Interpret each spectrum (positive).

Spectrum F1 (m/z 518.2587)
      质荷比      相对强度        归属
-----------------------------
  84.0805         4 C5H10N+
  86.0968        14 C5H12N+
 110.0755         5
 120.0797         8
 129.1031         6 C6H13N2O+
 136.0770        13
 155.0813         5 C7H11N2O2+
 159.0922         4 C10H11N2+
 181.0992         5
 209.0513         3
 212.1281         5 C11H18NO3+
 229.1613         3
 230.1381         8
 231.1111         3
 248.1495         3
 249.1247         3
 256.1348         3
 277.1899        17
 305.1226         3
 306.1076        76
 307.1115         9
 307.2094         4
 325.2118         3
 350.2053         5
 353.2074         5
 373.1843        24 C17H26N4NaO4+ (loss of C6H11NO3)
 374.1927         6
 380.6682         5
 405.1693         4
 407.2250         3
 419.1904        89
 420.1953        22
 470.7129         3
 471.2086         4
 472.2491         3
 518.2590       100 C23H37N5NaO7+ precursor
What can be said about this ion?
C23H37N5NaO7+; most likely C23H37N5O7 as [M+Na]+. No structure assigned. (p = 0.96). Eluted at 2.7 min.

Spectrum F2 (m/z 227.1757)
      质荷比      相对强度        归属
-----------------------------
  84.0430         9
  84.9606         6
  85.9299         6
  86.0571         6
  86.0966       100 C5H12N+ (loss of C7H11NO2)
  87.1026         7
  88.9972         8
  97.0645         9 C6H9O+ (loss of C6H14N2O)
  97.0847         9
  98.0982        11
 100.0765         9 C5H10NO+ (loss of C7H13NO)
 114.0922        22 C6H12NO+ (loss of C6H11NO)
 128.9495        11
 133.0019         8
 135.9467         4
 143.1235         7
 147.0943         7
 154.1594       100 C10H20N+ (loss of C2H3NO2)
 155.0591         7
 156.1655         4
 156.9720        10
 164.1412         5
 166.9382         9
 181.0964         8
 182.1085         7
 182.1539        32 C11H20NO+ (loss of CH3NO)
 183.1890         8
 184.1424         5
 198.1574         5
 199.1757         4
 199.9620         8
 200.1158         9
 204.9849         5
 209.1856         7
 227.1787         5
What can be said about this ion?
The ion is C12H23N2O2+. Class: Carboxylic acids and derivatives. (p = 0.99). Eluted at 3.2 min.

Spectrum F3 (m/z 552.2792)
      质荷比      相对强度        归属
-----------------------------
  86.0978         3
 116.0710         3
 136.0779         3
 195.0730         2
 229.1560         5
 233.1277         2
 251.1373         3
 296.1389        12 C17H18N3O2+
 297.1411         3
 324.1328         4
 342.1422        19
 343.1443         3
 438.2119         4
 439.1966        89
 440.1991        24
 441.2017         3
 442.2021         2
 552.2794       100 C27H39N5NaO6+ precursor
Which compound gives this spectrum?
C27H39N5NaO6+; most likely C27H39N5O6 as [M+Na]+. No structure assigned. Class: Polypeptides. (p = 0.99). Eluted at 2.8 min.
Possible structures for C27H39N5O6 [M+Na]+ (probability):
0.48 CCC(C)C(NC(=O)C1CCCN1C(=O)C(Cc1ccccc1)NC(=O)C1CCCN1C(=O)CN)C(=O)O
0.11 CC(C)CC(NC(=O)C1CCCN1C(=O)C(Cc1ccccc1)NC(=O)C1CCCN1C(=O)CN)C(=O)O
0.41 none of these

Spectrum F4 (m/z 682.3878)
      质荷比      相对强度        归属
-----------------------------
  86.0975        11
 173.1259        12
 191.0704        11
 195.0742        10
 197.1321        21 C15H17+
 226.1179        13
 229.1526        14
 263.1382        33
 272.9500        10
 296.1906        18
 298.1879         9
 324.2271        15
 340.1599        10
 341.1541        17
 342.1671        12
 359.2047         9 C14H27N6O5+
 360.1922       100
 361.1909        20
 362.1964        20
 367.0439         9
 369.1784        10
 375.7126        10
 393.2439        10
 453.2401        12
 482.2392         9 C25H32N5O5+
 556.6284         9
 590.1723        10
 590.3708        11
 605.8002        10
 619.8010        11
 638.3393         9
 639.3610         9
 653.3729        15
 654.3655        13 C33H47FN8O5+•
 664.3749        14 C34H47FN9O4+ (loss of H2O)
 680.3493        15
What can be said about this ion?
Ion C34H49FN9O5+; neutral C34H48FN9O5, RDBE 15; structure open. Eluted at 3.4 min.

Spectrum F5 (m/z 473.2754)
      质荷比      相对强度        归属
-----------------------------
  86.0973         5 C5H12N+
 120.0815        10 C8H10N+
 129.1018         2
 136.0754         2
 183.1513         7
 211.1493         2
 217.1349        33
 218.1383         7
 229.1553       100 C11H21N2O3+
 230.1566        16
 245.1283         9 C14H17N2O2+
 376.2241         4
Annotation?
C25H37N4O5+; most likely C25H36N4O5 as [M+H]+. No structure assigned. Class: Polypeptides. (p = 0.99). Eluted at 2.8 min.
Possible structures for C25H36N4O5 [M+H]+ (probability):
0.19 CCC(C)C(NC(=O)C1CCCN1C(=O)C(Cc1ccccc1)NC(=O)C1CCCN1)C(=O)O (in silico)
0.03 CC(C)CC(NC(=O)C1CCCN1C(=O)C(Cc1ccccc1)NC(=O)C1CCCN1)C(=O)O (in silico)
0.78 none of these

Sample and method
Source given for the study: multiple bacteria species
MS platform: maXis
Run details: extract: methanol; strain: Peptostreptococcaceae sp. AS15; method: polar C18 reverse phase, positive ESI, maXis Q-ToF; time: 72 h anaerobic incubation; material: bacterial culture; medium: reinforced clostridial medium with bile salts
Dataset: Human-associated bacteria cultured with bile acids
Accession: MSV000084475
